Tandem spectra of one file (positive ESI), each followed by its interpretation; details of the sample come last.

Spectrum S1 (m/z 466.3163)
[76.039] 11 <C2H6NO2+>, [133.101] 4 <C10H13+>, [158.081] 18 <C7H12NO3+ (*C(C)CCC(=O)NCC(=O)O)>, [159.117] 10 <C12H15+>, [185.132] 4 <C14H17+>, [199.148] 9 <C15H19+>, [209.133] 26 <C16H17+>, [211.149] 8 <C16H19+>, [213.164] 16 <C16H21+>, [225.165] 5, [227.143] 19 <C16H19O+>, [227.179] 4 <C17H23+>, [229.158] 4, [243.174] 4 <C17H23O+>, [319.242] 40 <C24H31+ (loss of C2H13NO6)>, [337.252] 64 <C24H33O+ (loss of C2H11NO5)>, [412.284] 100 <C26H38NO3+ (loss of 3 H2O)>, [430.295] 20 <C26H40NO4+ (loss of 2 H2O)>
Annotation: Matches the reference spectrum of glycocholic acid. Formula C26H43NO6, ion [M+H]+, structure CC(CCC(=O)NCC(=O)O)C1CCC2C3C(O)CC4CC(O)CCC4(C)C3CC(O)C12C. Retention time: 3.8 min.

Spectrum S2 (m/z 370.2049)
[88.022] 9 <C3H6NS+>, [88.039] 13 <C3H6NO2+>, [134.027] 100 <C4H8NO2S+>, [182.040] 3, [183.047] 64 <C9H11O2S+ (loss of C10H21NO2)>, [197.063] 3, [267.141] 56 <C15H23O2S+ (loss of C4H9NO2)>, [370.205] 6 <precursor>
Annotation: Ion C19H32NO4S+, likely [M+H]+ of C19H31NO4S; structure open. Confidence 0.95. Retention time: 3.9 min.

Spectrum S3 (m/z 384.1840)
[88.021] 5 <C3H6NS+>, [102.055] 44 <C4H8NO2+>, [134.027] 46 <C4H8NO2S+>, [136.042] 5 <C4H10NO2S+>, [153.037] 27 <C8H9OS+>, [165.037] 8 <C9H9OS+>, [177.054] 9 <C10H9O3+>, [193.032] 55 <C10H9O2S+ (loss of C9H21NO3)>, [211.042] 64 <C10H11O3S+ (loss of C9H19NO2)>, [237.060] 7, [249.149] 5 <C15H21O3+ (loss of C4H9NO2S)>, [251.164] 5 <C15H23O3+ (loss of C4H7NO2S)>, [263.110] 9 <C15H19O2S+ (loss of C4H11NO3)>, [283.063] 87 <C13H15O5S+ (loss of C6H15N)>, [307.136] 8 <C17H23O3S+ (loss of C2H7NO2)>, [338.178] 46 <C18H28NO3S+ (loss of CH2O2)>, [353.143] 18 <C18H25O5S+ (loss of CH5N)>, [384.183] 100 <precursor>
Annotation: Tentative composition C19H30NO5S+. Confidence 0.65. Retention time: 3.9 min.

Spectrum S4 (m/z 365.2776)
[126.052] 52 <C4H9NNaO2+>, [240.232] 34 <C15H30NO+ (loss of C4H8NNaO2)>, [262.214] 47 <C15H29NNaO+ (loss of C4H9NO2)>, [307.271] 64 <C17H36N2NaO+ (loss of C2H2O2)>, [365.277] 100 <precursor>
Annotation: [M+Na]+ of C19H38N2O3: Lauramidopropyl betaine, CCCCCCCCCCCC(=O)NCCC[N+](C)(C)CC(=O)[O-], or an isomer much like it. Confidence 0.94. Retention time: 4.2 min.
Candidates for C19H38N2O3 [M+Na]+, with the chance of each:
  Lauramidopropyl betaine, CCCCCCCCCCCC(=O)NCCC[N+](C)(C)CC(=O)[O-] 0.94
  something else 0.06

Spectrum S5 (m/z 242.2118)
[79.054] 9 <C6H7+ (loss of C8H21NO2)>, [81.070] 23 <C6H9+ (loss of C8H19NO2)>, [82.065] 69 <C5H8N+ (loss of C9H20O2)>, [83.085] 11 <C6H11+ (loss of C8H17NO2)>, [84.081] 19 <C5H10N+ (loss of C9H18O2)>, [93.070] 10 <C7H9+ (loss of C7H19NO2)>, [95.085] 25 <C7H11+ (loss of C7H17NO2)>, [96.081] 16 <C6H10N+ (loss of C8H18O2)>, [98.096] 8 <C6H12N+ (loss of C8H16O2)>, [109.101] 7 <C8H13+ (loss of C6H15NO2)>, [124.112] 10 <C8H14N+ (loss of C6H14O2)>, [126.091] 28 <C7H12NO+ (loss of C7H16O)>, [180.174] 100 <C12H22N+ (loss of C2H6O2)>, [182.190] 43 <C12H24N+ (loss of C2H4O2)>, [196.206] 24 <C13H26N+ (loss of CH2O2)>, [198.185] 11 <C12H24NO+ (loss of C2H4O)>, [224.201] 92 <C14H26NO+ (loss of H2O)>, [242.211] 28 <precursor>
Annotation: Composition C14H28NO2+; not identified further. Confidence 1.00. Retention time: 4.4 min.

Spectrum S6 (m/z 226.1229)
[84.960] 6, [91.054] 100 <C7H7+ (loss of C8H9NO)>, [143.997] 4, [148.075] 7 <C9H10NO+ (loss of C6H6)>, [162.007] 10, [181.101] 8 <C14H13+ (loss of CH3NO)>, [226.122] 15 <precursor>
Annotation: Composition C15H16NO+; not identified further. Confidence 1.00. Retention time: 4.4 min.

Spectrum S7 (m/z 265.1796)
[85.101] 6 <C6H13+ (loss of C10H12O3)>, [87.965] 5, [97.065] 21 <C6H9O+ (loss of C10H16O2)>, [153.091] 47 <C9H13O2+ (loss of C7H12O)>, [209.190] 9 <C14H25O+ (loss of C2O2)>, [237.185] 100 <C15H25O2+ (loss of CO)>, [265.179] 43 <precursor>
Annotation: Composition C16H25O3+; not identified further. Confidence 0.96. Retention time: 4.4 min.

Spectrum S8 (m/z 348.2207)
[81.070] 25 <C6H9+>, [83.086] 27 <C6H11+>, [95.085] 31 <C7H11+>, [97.065] 17 <C6H9O+>, [97.101] 29 <C7H13+>, [107.085] 29 <C8H11+>, [109.101] 30 <C8H13+>, [121.101] 43 <C9H13+>, [123.117] 16 <C9H15+>, [135.117] 45 <C10H15+>, [139.112] 23 <C9H15O+>, [149.132] 19 <C11H17+ (loss of C6H17NO4S)>, [191.179] 95 <C14H23+ (loss of C3H11NO4S)>, [199.151] 43 <C12H23S+ (loss of C5H11NO4)>, [209.190] 100 <C14H25O+ (loss of C3H9NO3S)>, [227.200] 26 <C14H27O2+ (loss of C3H7NO2S)>, [331.193] 71 <C17H31O4S+ (loss of NH3)>, [348.219] 15 <precursor>
Annotation: Ion C17H34NO4S+, likely [M+H]+ of C17H33NO4S; structure open. Confidence 0.96. Retention time: 4.5 min.
Candidates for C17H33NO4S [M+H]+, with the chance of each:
  CCCCCCCCCCCC(CC(=O)O)SCC(N)C(=O)O (in silico) 0.19
  something else 0.81

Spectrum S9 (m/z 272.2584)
[86.060] 7 <C4H8NO+ (loss of C12H26O)>, [100.076] 15 <C5H10NO+ (loss of C11H24O)>, [195.138] 4, [254.247] 100 <C16H32NO+ (loss of H2O)>, [272.258] 33 <precursor>
Annotation: Ion C16H34NO2+, likely [M+H]+ of C16H33NO2; structure open. Confidence 0.80. Retention time: 4.5 min.
Candidates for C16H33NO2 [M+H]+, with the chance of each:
  CCCCCCCCCCCCN1CCOC(O)C1 (in silico) 0.11
  something else 0.89

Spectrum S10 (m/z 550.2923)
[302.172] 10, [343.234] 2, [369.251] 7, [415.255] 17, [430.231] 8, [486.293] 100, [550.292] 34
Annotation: Unknown. Retention time: 4.6 min.

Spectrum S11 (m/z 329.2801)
[95.086] 5 <C7H11+>, [101.071] 91 <C4H9N2O+>, [102.055] 8 <C4H8NO2+>, [108.000] 4, [119.082] 22 <C4H11N2O2+>, [124.158] 4, [157.089] 4, [180.880] 4, [228.232] 17 <C14H30NO+ (loss of C4H7NO2)>, [256.995] 4, [266.248] 7 <C17H32NO+ (loss of CH5NO2)>, [293.256] 6, [311.270] 8 <C18H35N2O2+ (loss of H2O)>, [312.252] 100 <C18H34NO3+ (loss of NH3)>, [329.279] 47 <precursor>
Annotation: Ion C18H37N2O3+, likely [M+H]+ of C18H36N2O3; structure open. Likely class: Carboxylic acids and derivatives. Confidence 0.97. Retention time: 4.7 min.
Candidates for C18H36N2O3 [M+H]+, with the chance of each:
  CCCCCCCCCCCCCC(=O)NC(CCN)C(=O)O (in silico) 0.20
  CC(C)CCCCCCCCCCC(=O)NC(CCN)C(=O)O (in silico) 0.03
  something else 0.77

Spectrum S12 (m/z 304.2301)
[81.070] 13 <C6H9+>, [83.086] 16 <C6H11+>, [95.085] 18 <C7H11+>, [97.065] 10 <C6H9O+>, [97.101] 17 <C7H13+>, [107.086] 10 <C8H11+ (loss of C8H23NO2S)>, [109.101] 18 <C8H13+ (loss of C8H21NO2S)>, [111.117] 11 <C8H15+ (loss of C8H19NO2S)>, [121.101] 20 <C9H13+ (loss of C7H21NO2S)>, [125.096] 12 <C8H13O+ (loss of C8H21NOS)>, [135.117] 25 <C10H15+ (loss of C6H19NO2S)>, [139.112] 12 <C9H15O+ (loss of C7H19NOS)>, [149.132] 13 <C11H17+ (loss of C5H17NO2S)>, [153.128] 10 <C10H17O+ (loss of C6H17NOS)>, [191.179] 53 <C14H23+ (loss of C2H11NO2S)>, [209.190] 38 <C14H25O+ (loss of C2H9NOS)>, [227.201] 17 <C14H27O2+ (loss of C2H7NS)>, [287.203] 100 <C16H31O2S+ (loss of NH3)>
Annotation: Composition C16H34NO2S+; not identified further. Confidence 0.92. Retention time: 4.8 min.

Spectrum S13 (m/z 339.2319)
[119.085] 3, [121.101] 9 <C9H13+>, [133.101] 5 <C10H13+>, [147.117] 11 <C11H15+ (loss of C12H16O2)>, [175.112] 10 <C12H15O+ (loss of C11H16O)>, [283.168] 100 <C19H23O2+ (loss of C4H8)>, [339.231] 11 <precursor>
Annotation: Composition C23H31O2+; not identified further. Confidence 0.92. Retention time: 4.8 min.

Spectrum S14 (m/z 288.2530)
[88.076] 53 <C4H10NO+>, [106.086] 100 <C4H12NO2+ (loss of C12H22O)>, [227.200] 24 <C14H27O2+ (loss of C2H7NO)>, [270.242] 3, [288.253] 13 <precursor>
Annotation: [M+H]+ of C16H33NO3: Lauryl diethanolamide, CCCCCCCCCCCC(=O)N(CCO)CCO, or an isomer much like it. Confidence 0.99. Retention time: 4.8 min.
Candidates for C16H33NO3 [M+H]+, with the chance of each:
  Lauryl diethanolamide, CCCCCCCCCCCC(=O)N(CCO)CCO 0.16
  something else 0.84

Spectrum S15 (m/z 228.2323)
[81.070] 6 <C6H9+ (loss of C8H21NO)>, [83.086] 16 <C6H11+ (loss of C8H19NO)>, [84.081] 29 <C5H10N+ (loss of C9H20O)>, [85.101] 2 <C6H13+ (loss of C8H17NO)>, [95.085] 12 <C7H11+ (loss of C7H19NO)>, [97.101] 12 <C7H13+ (loss of C7H17NO)>, [98.096] 6 <C6H12N+ (loss of C8H18O)>, [109.101] 3 <C8H13+ (loss of C6H17NO)>, [111.117] 2 <C8H15+ (loss of C6H15NO)>, [116.952] 3, [117.959] 2, [118.967] 2, [134.962] 2, [135.969] 1, [163.965] 8, [187.225] 1, [210.221] 9 <C14H28N+ (loss of H2O)>, [228.232] 100 <precursor>
Annotation: Ion C14H30NO+, likely [M+H]+ of C14H29NO; structure open. Confidence 0.95. Retention time: 4.8 min.
Candidates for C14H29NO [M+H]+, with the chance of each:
  N-tetradecylidenehydroxylamine, CCCCCCCCCCCCCC=NO 0.19
  something else 0.81

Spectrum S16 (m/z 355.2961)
[83.086] 2, [95.086] 3, [101.071] 79 <C4H9N2O+>, [102.055] 14 <C4H8NO2+>, [114.865] 2, [119.081] 17 <C4H11N2O2+>, [121.100] 3, [128.058] 4, [140.171] 2, [165.795] 2, [219.211] 3, [292.263] 3, [319.275] 4, [337.286] 8 <C20H37N2O2+ (loss of H2O)>, [338.268] 100 <C20H36NO3+ (loss of NH3)>, [355.295] 46 <precursor>
Annotation: Ion C20H39N2O3+, likely [M+H]+ of C20H38N2O3; structure open. Likely class: Carboxylic acids and derivatives. Confidence 0.98. Retention time: 4.9 min.
Candidates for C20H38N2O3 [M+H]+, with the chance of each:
  CCCCCCC=CCCCCCCCC(=O)NC(CCN)C(=O)O (in silico) 0.19
  something else 0.81

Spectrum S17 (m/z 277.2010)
[78.032] 5, [87.044] 100 <C4H7O2+ (loss of C10H22O3)>, [107.979] 4, [115.112] 48 <C7H15O+ (loss of C7H14O4)>, [117.091] 20 <C6H13O2+ (loss of C8H16O3)>, [173.153] 27 <C10H21O2+ (loss of C4H8O3)>, [189.185] 5 <C11H25O2+ (loss of C3H4O3)>, [219.989] 10
Annotation: Composition C14H29O5+; not identified further. Confidence 1.00. Retention time: 4.9 min.

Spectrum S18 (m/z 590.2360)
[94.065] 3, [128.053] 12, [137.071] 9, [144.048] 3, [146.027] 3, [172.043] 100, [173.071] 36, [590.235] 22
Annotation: Unassigned. Retention time: 4.9 min.

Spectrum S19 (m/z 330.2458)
[81.070] 21 <C6H9+>, [83.085] 17 <C6H11+>, [87.026] 6 <C4H7S+>, [95.085] 25 <C7H11+>, [97.101] 20 <C7H13+>, [105.070] 6 <C8H9+>, [107.085] 6 <C8H11+>, [109.101] 17 <C8H13+>, [111.117] 6 <C8H15+>, [119.086] 12 <C9H11+>, [121.101] 13 <C9H13+>, [133.101] 15 <C10H13+ (loss of C8H23NO2S)>, [135.116] 11 <C10H15+ (loss of C8H21NO2S)>, [147.116] 13 <C11H15+ (loss of C7H21NO2S)>, [193.195] 7 <C14H25+ (loss of C4H11NO2S)>, [217.195] 17 <C16H25+ (loss of C2H11NO2S)>, [253.198] 11 <C16H29S+ (loss of C2H7NO2)>, [313.219] 100 <C18H33O2S+ (loss of NH3)>
Annotation: Formula C18H35NO2S ([M+H]+), rings plus double bonds: 2. No structure assigned. Retention time: 4.9 min.

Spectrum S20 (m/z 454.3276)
[86.096] 100 <C5H12N+>, [112.112] 20 <C7H14N+>, [140.143] 49 <C9H18N+>, [153.127] 46 <C10H17O+>, [158.117] 25 <C8H16NO2+>, [189.123] 36 <C8H17N2O3+>, [211.180] 34 <C12H23N2O+>, [215.139] 21 <C10H19N2O3+>, [238.216] 72 <C15H28NO+>, [239.175] 29 <C13H23N2O2+>, [256.226] 41 <C15H30NO2+ (loss of C9H14N2O3)>, [257.185] 37 <C13H25N2O3+ (loss of C11H19NO2)>, [266.211] 38 <C16H28NO2+ (loss of C8H16N2O3)>, [282.278] 57 <C18H36NO+ (loss of C6H8N2O4)>, [284.221] 40 <C16H30NO3+ (loss of C8H14N2O2)>, [327.264] 36 <C18H35N2O3+ (loss of C6H9NO2)>, [426.332] 80 <C23H44N3O4+ (loss of CO)>, [436.105] 52
Annotation: Ion C24H44N3O5+, likely [M+H]+ of C24H43N3O5; structure open. Likely class: Peptidomimetics. Confidence 0.98. Retention time: 5.0 min.

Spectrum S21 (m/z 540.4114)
[81.070] 6 <C6H9+>, [84.081] 8, [97.065] 6 <C6H9O+>, [99.080] 40 <C6H11O+>, [101.096] 8 <C6H13O+>, [106.050] 4, [115.075] 28 <C6H11O2+>, [117.091] 21 <C6H13O2+>, [129.102] 24, [147.112] 8, [157.122] 100 <C9H17O2+>, [175.133] 5 <C9H19O3+>, [215.165] 6 <C12H23O3+>, [244.165] 14, [245.170] 5, [309.260] 8, [389.430] 5, [540.418] 48
Annotation: Ion C27H58NO9+, likely [M+NH4]+ of C27H54O9; structure open. Confidence 0.94. Retention time: 5.0 min.
Candidates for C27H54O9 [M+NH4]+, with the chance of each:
  C=CCOCC(C)OCC(C)OCC(C)OCC(C)OCC(C)OCC(C)OCC(C)OCC(C)O (in silico) 0.20
  something else 0.80

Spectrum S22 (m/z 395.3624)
[110.071] 3, [180.174] 4 <C12H22N+>, [197.201] 59 <C12H25N2+ (loss of C12H22O2)>, [198.184] 4 <C12H24NO+ (loss of C12H23NO)>, [377.352] 37 <C24H45N2O+ (loss of H2O)>, [395.363] 100 <precursor>
Annotation: Tentative composition C24H47N2O2+. Confidence 0.78. Retention time: 5.0 min.

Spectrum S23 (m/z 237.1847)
[85.101] 14 <C6H13+ (*CCCCCC)>, [111.044] 32 <C6H7O2+ (loss of C9H18)>, [123.044] 3 <C7H7O2+ (loss of C8H18)>, [153.091] 100 <C9H13O2+ (*c1c(O)cc(CCC)cc1O)>, [195.138] 13 <C12H19O2+ (loss of C3H6)>, [237.185] 94 <precursor>
Annotation: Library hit: 2-n-hexyl-5-n-propylresorcinol; C15H24O2; [M+H]+; CCCCCCc1c(O)cc(CCC)cc1O. A positional isomer or stereoisomer could give the same spectrum. Retention time: 5.0 min.

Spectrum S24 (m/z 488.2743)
[83.086] 4, [86.096] 4 <C5H12N+>, [95.085] 3, [120.966] 15, [145.997] 5 <C2H6NNaO3P+>, [176.993] 7 <C3H7NaO5P+>, [195.003] 12 <C3H9NaO6P+>, [325.273] 40 <C20H37O3+ (loss of C2H7NNaO4P)>, [365.265] 5 <C20H38NaO4+ (loss of C2H6NO3P)>, [427.221] 28 <C20H37NaO6P+ (loss of C2H7NO)>, [445.232] 100 <C20H39NaO7P+ (loss of C2H5N)>, [488.273] 21 <precursor>
Annotation: Ion C22H44NNaO7P+, likely [M+Na]+ of C22H44NO7P; structure open. Confidence 0.99. Retention time: 5.1 min.

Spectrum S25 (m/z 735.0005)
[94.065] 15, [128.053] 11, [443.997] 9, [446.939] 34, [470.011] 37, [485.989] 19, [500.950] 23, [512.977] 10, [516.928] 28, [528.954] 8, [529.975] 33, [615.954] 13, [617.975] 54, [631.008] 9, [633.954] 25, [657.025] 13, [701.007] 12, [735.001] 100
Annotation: Not annotated. Retention time: 5.1 min.

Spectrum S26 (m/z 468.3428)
[86.096] 100, [112.112] 13 <C7H14N+>, [135.117] 3 <C10H15+>, [153.127] 25 <C10H17O+>, [154.159] 22 <C10H20N+>, [158.117] 27 <C8H16NO2+>, [170.154] 4 <C10H20NO+>, [203.139] 20 <C9H19N2O3+>, [225.196] 14 <C13H25N2O+>, [238.216] 47 <C15H28NO+>, [253.191] 11 <C14H25N2O2+>, [256.227] 17 <C15H30NO2+>, [266.211] 19 <C16H28NO2+>, [271.201] 14 <C14H27N2O3+ (loss of C11H19NO2)>, [284.221] 18 <C16H30NO3+ (loss of C9H16N2O2)>, [327.264] 23 <C18H35N2O3+ (loss of C7H11NO2)>, [355.259] 5 <C19H35N2O4+ (loss of C6H11NO)>, [440.348] 37 <C24H46N3O4+ (loss of CO)>
Annotation: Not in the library, but it fragments like Xefoampeptide B (CCCCCCCC1CC(=O)NC(CC(C)C)C(=O)NC(CC(C)C)C(=O)NC(C(C)C)C(=O)O1) offset by -28.0313 = -C2H4. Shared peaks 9, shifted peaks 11. Ion C25H46N3O5+, neutral C25H45N3O5. Treat the relationship as a lead only. Retention time: 5.1 min.

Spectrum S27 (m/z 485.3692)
[86.096] 100 <C5H12N+>, [112.112] 13 <C7H14N+>, [153.127] 23 <C10H17O+>, [154.159] 23 <C10H20N+>, [158.117] 25 <C8H16NO2+>, [203.139] 41 <C9H19N2O3+>, [225.196] 15 <C13H25N2O+>, [238.216] 48 <C15H28NO+>, [253.191] 10 <C14H25N2O2+>, [256.227] 17 <C15H30NO2+>, [266.211] 29 <C16H28NO2+>, [271.201] 16 <C14H27N2O3+>, [284.221] 24 <C16H30NO3+>, [327.264] 31 <C18H35N2O3+ (loss of C7H14N2O2)>, [355.259] 10 <C19H35N2O4+ (loss of C6H14N2O)>, [397.306] 16 <C22H41N2O4+ (loss of C3H8N2O)>, [440.348] 73 <C24H46N3O4+ (loss of CH3NO)>, [468.342] 14 <C25H46N3O5+ (loss of NH3)>
Annotation: Ion C25H49N4O5+, likely [M+NH4]+ of C25H45N3O5; structure open. Confidence 0.99. Retention time: 5.1 min.
Candidates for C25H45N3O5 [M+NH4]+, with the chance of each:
  CCCCCCCC1CC(=O)NC(CC(C)C)C(=O)NC(CC(C)C)C(=O)NC(C)C(=O)O1 (in silico) 0.13
  CCCCCCCC1CC(=O)NC(CC(C)C)C(=O)NC(C)C(=O)NC(CC(C)C)C(=O)O1 (in silico) 0.06
  something else 0.81

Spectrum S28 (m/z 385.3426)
[84.081] 100 <C5H10N+>, [86.096] 18 <C5H12N+>, [112.076] 2, [129.102] 5 <C6H13N2O+>, [130.086] 12 <C6H12NO2+>, [147.112] 6 <C6H15N2O2+>, [240.232] 3, [322.309] 9 <C21H40NO+ (loss of CH5NO2)>, [385.342] 24 <precursor>
Annotation: Ion C22H45N2O3+, likely [M+H]+ of C22H44N2O3; structure open. Confidence 0.97. Retention time: 5.1 min.
Candidates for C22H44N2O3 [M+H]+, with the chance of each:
  2-amino-6-(hexadecanoylamino)hexanoic acid, CCCCCCCCCCCCCCCC(=O)NCCCCC(N)C(=O)O 0.18
  Lys-C16:0, CCCCCCCCCCCCCCCC(=O)NC(CCCCN)C(=O)O 0.12
  something else 0.70

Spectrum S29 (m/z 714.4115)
[85.102] 17 <C6H13+>, [87.044] 23 <C4H7O2+>, [89.060] 100 <C4H9O2+>, [121.065] 10 <C8H9O+>, [133.086] 69 <C6H13O3+>, [143.085] 7 <C11H11+>, [147.081] 8 <C10H11O+>, [165.091] 6 <C10H13O2+>, [177.112] 24 <C8H17O4+>, [247.206] 30 <C17H27O+>, [250.304] 6, [291.231] 39 <C19H31O2+>, [341.113] 6, [443.207] 11, [463.392] 8, [491.283] 7 <C24H43O10+>, [617.425] 33 <C33H61O10+ (loss of H3NO3S)>, [634.449] 28 <C33H64NO10+ (loss of SO3)>
Annotation: Composition C33H64NO13S+; not identified further. Confidence 0.95. Retention time: 5.2 min.

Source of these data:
Organism: Pseudomonas
Acquired on: Q Exactive
Preparation in this study: Crude Pseudomonas extract fractionated by SPE (20-100%) and numbered chromatographic fractions; LC-MS/MS on a Q Exactive.
Study design: Bioactivity-guided fractionation of a crude Pseudomonas extract. The extract was separated by solid-phase extraction steps and numbered fractions, which were analysed by LC-MS/MS.
Project: Fractions Pseudomonas
Accession: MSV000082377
